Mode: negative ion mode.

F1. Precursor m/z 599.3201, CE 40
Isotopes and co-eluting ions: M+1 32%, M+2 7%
78.959 : 319 O3P-
96.970 : 106 H2O4P-
152.996 : 450 C3H6O5P-
201.072 : 115
202.079 : 351
203.087 : 358
223.001 : 19
241.012 : 266 C6H10O8P-
283.223 : 21
283.265 : 608 C18H35O2-
283.305 : 17
315.050 : 83
370.063 : 12
419.257 : 45 C21H40O6P-
599.320 : 999 C27H52O12P- precursor
Call: [M-H]- of LPI 18:0, C27H53O12P (rule-based lipid annotation). Branching and the place of the chain on the backbone are not determined. RT = 1.0 min

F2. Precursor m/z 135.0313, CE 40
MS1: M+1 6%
65.015 : 40 C3HN2- (C2H2N2O lost)
66.010 : 18
92.025 : 703 C4H2N3- (HNCO lost)
133.016 : 16
135.031 : 999 C5H3N4O- precursor
Call: Composition C5H3N4O-; not identified further. RT = 1.3 min

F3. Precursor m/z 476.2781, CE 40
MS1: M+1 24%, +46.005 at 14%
78.959 : 146 O3P-
140.012 : 49 C2H7NO4P-
196.038 : 93 C5H11NO5P-
201.071 : 45
202.079 : 122
203.087 : 125
214.049 : 22
279.233 : 999 C18H31O2-
476.277 : 227 C23H43NO7P- precursor
Call: Lipid: LPE 18:2 (C23H44NO7P, [M-H]-). RT = 0.6 min

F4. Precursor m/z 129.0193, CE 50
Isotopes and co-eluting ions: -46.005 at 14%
55.019 : 390 C3H3O- (C2H2O3 lost)
57.035 : 951 C3H5O- (C2O3 lost)
67.019 : 999 C4H3O- (CH2O3 lost)
85.030 : 657 C4H5O2- (CO2 lost)
85.066 : 459
Call: Composition C5H5O4-; not identified further. RT = 1.3 min

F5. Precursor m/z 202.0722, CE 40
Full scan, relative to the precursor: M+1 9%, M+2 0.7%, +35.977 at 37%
55.019 : 162 C3H3O-
58.030 : 224 C2H4NO-
59.014 : 999 C2H3O2-
60.017 : 96
71.015 : 21
82.030 : 25
83.014 : 167 C4H3O2-
84.046 : 62 C4H6NO-
85.030 : 25
86.025 : 82 C3H4NO2-
94.030 : 49 C5H4NO-
98.025 : 20
100.041 : 359 C4H6NO2-
101.025 : 28
112.041 : 532 C5H6NO2- (C3H6O3 lost)
113.025 : 23
114.057 : 37
124.041 : 35
128.036 : 255 C5H6NO3- (C3H6O2 lost)
142.051 : 47 C6H8NO3- (C2H4O2 lost)
154.051 : 41 C7H8NO3- (CH4O2 lost)
158.038 : 51
Call: Composition C8H12NO5-; not identified further. RT = 1.4 min

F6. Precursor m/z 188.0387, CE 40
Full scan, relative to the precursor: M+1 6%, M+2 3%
79.957 : 616
80.051 : 114 C5H6N-
80.965 : 178 HO3S-
106.981 : 200 C2H3O3S- (C5H7N lost)
188.039 : 999 C7H10NO3S- precursor
Call: Likely formula C7H11NO3S ([M-H]-, ion C7H10NO3S-). RT = 0.6 min.
Possible structures for C7H11NO3S [M-H]- (probability): O=S(=O)(O)CCN1C=CC=CC1: 23%; something else: 77%

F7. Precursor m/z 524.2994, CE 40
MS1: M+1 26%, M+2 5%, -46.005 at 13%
78.959 : 509 O3P-
96.970 : 48
152.996 : 999 C3H6O5P-
171.006 : 25 C3H8O6P-
201.072 : 24
202.079 : 81
203.087 : 72
283.265 : 29 C18H35O2-
437.267 : 476 C21H42O7P- (C3H5NO2 lost)
524.299 : 56 C24H47NO9P- precursor
Call: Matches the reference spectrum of LPS 18:0: C24H48NO9P, ion [M-H]-. The spectrum gives chain length, not branching or attachment site. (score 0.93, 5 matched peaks). RT = 0.9 min

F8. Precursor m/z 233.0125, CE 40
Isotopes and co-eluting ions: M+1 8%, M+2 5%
79.957 : 124
80.965 : 40 HO3S-
123.045 : 657 C7H7O2-
153.056 : 999 C8H9O3- (SO3 lost)
201.072 : 133
202.079 : 481
203.087 : 451
214.914 : 221
233.013 : 630 C8H9O6S- precursor
Call: Likely formula C8H10O6S ([M-H]-, ion C8H9O6S-). Likely class: Organic sulfuric acids and derivatives. RT = 0.9 min.
Possible structures for C8H10O6S [M-H]- (probability): Hydroxy Tyrosol 4-Sulfate, O=S(=O)(O)Oc1ccc(CCO)cc1O: 8%; Hydroxytyrosol 3'-sulfate, O=S(=O)(O)Oc1cc(CCO)ccc1O: 7%; something else: 85%

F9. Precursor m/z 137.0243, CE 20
75.945 : 65
82.908 : 59
93.035 : 584 C6H5O- (CO2 lost)
94.981 : 77
106.017 : 57
110.036 : 63
117.899 : 63
131.998 : 58
137.025 : 999 C7H5O3- precursor
Call: Likely formula C7H6O3 ([M-H]-, ion C7H5O3-). RT = 0.8 min.
Possible structures for C7H6O3 [M-H]- (probability): Salicylic acid, O=C(O)c1ccccc1O: 33%; something else: 67%

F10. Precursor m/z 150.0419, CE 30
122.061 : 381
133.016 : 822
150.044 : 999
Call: Likely formula C5H5N5O ([M-H]-, ion C5H4N5O-). RT = 1.1 min.
Possible structures for C5H5N5O [M-H]- (probability): guanine, Nc1nc(O)c2[nH]cnc2n1: 15%; Isoguanine, Nc1nc(=O)[nH]c2nc[nH]c12: 3%; 8-Oxo-adenine, Nc1ncnc2nc(O)[nH]c12: 3%; something else: 79%

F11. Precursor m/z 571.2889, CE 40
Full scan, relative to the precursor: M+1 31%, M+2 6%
59.014 : 30
62.894 : 31
78.959 : 181 O3P-
96.970 : 74 H2O4P-
152.996 : 273 C3H6O5P-
201.072 : 283
202.079 : 999
203.087 : 853
241.012 : 138 C6H10O8P-
255.233 : 387 C16H31O2-
315.050 : 74
407.283 : 48
489.279 : 49
571.291 : 647 C25H48O12P- precursor
Call: Lipid: LPI 16:0 (C25H49O12P, [M-H]-). RT = 1.2 min

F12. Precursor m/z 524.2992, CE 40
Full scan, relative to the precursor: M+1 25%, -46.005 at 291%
78.959 : 504 O3P-
96.970 : 42 H2O4P-
152.996 : 999 C3H6O5P-
171.007 : 31
201.072 : 45
202.079 : 123
203.087 : 117
283.271 : 25
327.233 : 42 C22H31O2-
437.268 : 470 C21H42O7P- (C3H5NO2 lost)
524.297 : 68 C24H47NO9P- precursor
Call: Composition C24H47NO9P-; not identified further. RT = 0.6 min

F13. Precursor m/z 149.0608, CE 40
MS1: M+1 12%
61.988 : 32
66.010 : 37
105.071 : 250 C8H9- (CO2 lost)
149.061 : 999 C9H9O2- precursor
Call: Composition C9H9O2-; not identified further. RT = 0.9 min

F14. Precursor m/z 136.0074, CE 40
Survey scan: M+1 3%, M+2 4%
79.957 : 354
80.965 : 999 HO3S- (C3H5N lost)
136.007 : 481 C3H6NO3S- precursor
Call: Likely formula C3H7NO3S ([M-H]-, ion C3H6NO3S-). RT = 1.7 min.
Possible structures for C3H7NO3S [M-H]- (probability): 3-iminopropane-1-sulfonic acid, N=CCCS(=O)(=O)O: 17%; (ethenylamino)methanesulfonic acid, C=CNCS(=O)(=O)O: 17%; 1-aminoprop-2-ene-1-sulfonic acid, C=CC(N)S(=O)(=O)O: 6%; something else: 60%

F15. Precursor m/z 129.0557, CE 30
55.019 : 144 C3H3O- (C3H6O2 lost)
57.035 : 999 C3H5O- (C3H4O2 lost)
67.019 : 490 C4H3O- (C2H6O2 lost)
84.990 : 53
85.030 : 271 C4H5O2- (C2H4O lost)
92.962 : 62
111.046 : 101 C6H7O2- (H2O lost)
129.056 : 362 C6H9O3- precursor
Call: Composition C6H9O3-; not identified further. RT = 1.6 min

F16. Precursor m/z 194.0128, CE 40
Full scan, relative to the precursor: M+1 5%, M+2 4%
79.957 : 259
80.965 : 255 HO3S-
86.025 : 96 C3H4NO2-
106.981 : 112 C2H3O3S- (C3H5NO2 lost)
121.992 : 44 C2H4NO3S- (C3H4O2 lost)
124.007 : 562 C2H6NO3S- (C3H2O2 lost)
194.013 : 999 C5H8NO5S- precursor
Call: Composition C5H8NO5S-; not identified further. RT = 1.3 min

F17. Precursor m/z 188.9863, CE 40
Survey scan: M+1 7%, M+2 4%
79.957 : 138
80.965 : 30
109.030 : 999 C6H5O2- (SO3 lost)
188.987 : 363 C6H5O5S- precursor
Call: Likely formula C6H6O5S ([M-H]-, ion C6H5O5S-). RT = 0.6 min.
Possible structures for C6H6O5S [M-H]- (probability): Pyrocatechol sulfate, O=S(=O)(O)Oc1ccccc1O: 33%; Quinol sulfate, O=S(=O)(O)Oc1ccc(O)cc1: 5%; something else: 62%

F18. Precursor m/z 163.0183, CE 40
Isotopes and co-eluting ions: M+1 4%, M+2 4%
79.957 : 78
80.965 : 360 HO3S- (C4H6N2 lost)
136.007 : 999 C3H6NO3S- (HCN lost)
163.018 : 96 C4H7N2O3S- precursor
Call: Likely formula C4H8N2O3S ([M-H]-, ion C4H7N2O3S-). RT = 1.7 min

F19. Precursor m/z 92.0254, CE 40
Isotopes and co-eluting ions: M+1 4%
63.035 : 10
65.015 : 237 C3HN2- (HCN lost)
66.010 : 34
77.030 : 9
92.025 : 999 C4H2N3- precursor
Call: Likely formula C4H3N3 ([M-H]-, ion C4H2N3-). RT = 1.3 min

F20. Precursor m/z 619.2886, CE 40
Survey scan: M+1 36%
59.014 : 42 C2H3O2-
78.959 : 390 O3P-
96.970 : 104 H2O4P-
138.892 : 27
152.996 : 637 C3H6O5P-
201.072 : 235
202.056 : 43
202.079 : 724
203.087 : 700
223.002 : 55 C6H8O7P-
241.012 : 218 C6H10O8P-
259.244 : 43 C19H31-
303.234 : 327 C20H31O2-
315.048 : 142
400.301 : 26
619.289 : 999 C29H48O12P- precursor
Call: lysophosphatidylinositol; LPI 20:4; C29H49O12P; [M-H]-. RT = 1.0 min

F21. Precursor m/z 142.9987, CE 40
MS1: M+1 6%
53.003 : 130 C3HO- (C2H2O4 lost)
57.035 : 17
59.014 : 77 C2H3O2- (C3O3 lost)
68.998 : 20 C3HO2- (C2H2O3 lost)
71.014 : 224 C3H3O2- (C2O3 lost)
80.998 : 41 C4HO2- (CH2O3 lost)
87.009 : 40 C3H3O3- (C2O2 lost)
96.993 : 69 C4HO3- (CH2O2 lost)
112.988 : 130 C4HO4- (CH2O lost)
115.004 : 30 C4H3O4- (CO lost)
124.988 : 238
140.984 : 67
142.999 : 999 C5H3O5- precursor
Call: Composition C5H3O5-; not identified further. RT = 1.5 min

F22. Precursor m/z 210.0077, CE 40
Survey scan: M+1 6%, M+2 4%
61.988 : 44
78.986 : 9
79.957 : 271
80.965 : 232 HO3S-
84.991 : 12
86.025 : 8
88.004 : 14 C2H2NO3-
94.981 : 26 CH3O3S-
102.020 : 23 C3H4NO3-
106.981 : 149 C2H3O3S-
108.997 : 63 C2H5O3S-
149.987 : 327 C3H4NO4S- (C2H4O2 lost)
201.071 : 65
202.079 : 209
203.087 : 197
210.008 : 999 C5H8NO6S- precursor
Call: Composition C5H8NO6S-; not identified further. Likely class: Carboxylic acids and derivatives. RT = 1.3 min

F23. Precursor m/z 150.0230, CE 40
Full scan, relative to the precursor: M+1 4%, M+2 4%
79.957 : 669
80.965 : 999 HO3S- (C4H7N lost)
106.981 : 22
150.023 : 824 C4H8NO3S- precursor
Call: Likely formula C4H9NO3S ([M-H]-, ion C4H8NO3S-). RT = 1.3 min.
Possible structures for C4H9NO3S [M-H]- (probability): 2-(ethylideneamino)ethanesulfonic acid, CC=NCCS(=O)(=O)O: 23%; 1-(ethenylamino)ethanesulfonic acid, C=CNC(C)S(=O)(=O)O: 21%; pyrrolidine-2-sulfonic acid, O=S(=O)(O)C1CCCN1: 7%; something else: 49%

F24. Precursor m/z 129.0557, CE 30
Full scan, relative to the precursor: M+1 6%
57.035 : 55 C3H5O- (C3H4O2 lost)
67.019 : 38 C4H3O- (C2H6O2 lost)
85.029 : 59 C4H5O2- (C2H4O lost)
85.066 : 32 C5H9O- (CO2 lost)
93.962 : 22
119.092 : 25
129.056 : 999 C6H9O3- precursor
Call: Likely formula C6H10O3 ([M-H]-, ion C6H9O3-). RT = 0.8 min

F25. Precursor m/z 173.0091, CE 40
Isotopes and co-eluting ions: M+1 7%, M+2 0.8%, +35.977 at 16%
55.019 : 88 C3H3O-
59.014 : 90 C2H3O2- acetate or sugar cross-ring ion
71.014 : 592 C3H3O2-
73.030 : 36 C3H5O2- (C3O4 lost)
76.970 : 71
80.998 : 23 C4HO2- (C2H4O4 lost)
83.014 : 57 C4H3O2- (C2H2O4 lost)
87.009 : 39 C3H3O3- (C3H2O3 lost)
92.052 : 24
96.994 : 26 C4HO3- (C2H4O3 lost)
99.009 : 230 C4H3O3- (C2H2O3 lost)
111.923 : 24
112.988 : 232 C4HO4- (*C1OC(=O)C(=O)C1=O)
124.988 : 212
139.138 : 23
142.999 : 668 C5H3O5- (CH2O lost)
149.991 : 27
154.948 : 999
173.009 : 114 C6H5O6- precursor
Call: Dehydroascorbic acid, C6H6O6, [M-H]-, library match (level 2). SMILES O=C1OC(C(O)CO)C(=O)C1=O. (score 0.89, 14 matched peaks). RT = 1.5 min

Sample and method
Mass spectrometer: Thermo Orbitrap Exploris 120
Run type: pooled QC
Run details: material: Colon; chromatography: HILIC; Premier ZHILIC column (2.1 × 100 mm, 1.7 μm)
Study: In Vivo Metabolic Flux Analysis of Glycolysis and the Pentose Phosphate Pathway Using U-¹³C-Glucose Stable Isotope Tracing
